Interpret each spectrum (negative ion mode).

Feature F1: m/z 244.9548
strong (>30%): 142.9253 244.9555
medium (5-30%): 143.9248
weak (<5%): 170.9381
Formula only (level 4): C5H6BrF3N2O, [M-H]-. Observed at 11.9 min. Energy setting: 40.
Peak formulas, by exact mass: m/z 142.9253 C3BrN2-; m/z 244.9555 precursor

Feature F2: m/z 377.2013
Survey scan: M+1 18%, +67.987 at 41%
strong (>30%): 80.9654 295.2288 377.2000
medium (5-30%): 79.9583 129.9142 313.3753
Composition C18H33O6S-; not identified further. Observed at 11.9 min. Energy setting: 40.
Peak formulas, by exact mass: m/z 80.9654 HO3S-; m/z 295.2288 C18H31O3- loss of H2O3S; m/z 377.2000 precursor

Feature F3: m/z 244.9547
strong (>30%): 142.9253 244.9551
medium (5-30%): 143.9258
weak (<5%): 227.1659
Ion C5H5BrF3N2O-; neutral C5H6BrF3N2O, RDBE 2; structure open. Observed at 12.1 min. Energy setting: 40.
Peak formulas, by exact mass: m/z 142.9253 C3BrN2-; m/z 244.9551 precursor

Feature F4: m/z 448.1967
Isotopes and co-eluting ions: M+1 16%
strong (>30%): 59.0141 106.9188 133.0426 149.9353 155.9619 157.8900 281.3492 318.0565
No confident match or formula. Observed at 12.1 min. Energy setting: 40.

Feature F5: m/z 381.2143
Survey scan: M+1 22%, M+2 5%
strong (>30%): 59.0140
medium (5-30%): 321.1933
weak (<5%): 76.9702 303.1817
The ion is best explained as C17H33O9-. Observed at 12.6 min. Energy setting: 40.
Peak formulas, by exact mass: m/z 59.0140 C2H3O2-; m/z 321.1933 C15H29O7- loss of C2H4O2

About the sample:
Source: Mus musculus
MS platform: Thermo Q Exactive HF hybrid Orbitrap
Genotype: wild type
Material: anterior cingulate cortex
Strain: FVB129 (wild-type control for FMR1)
Sample: sample source: Anterior Cingulate Cortex; chromatography: Reversed phase; Thermo Hypersil GOLD aQ (100 x 2.1mm,1.9um)
Study: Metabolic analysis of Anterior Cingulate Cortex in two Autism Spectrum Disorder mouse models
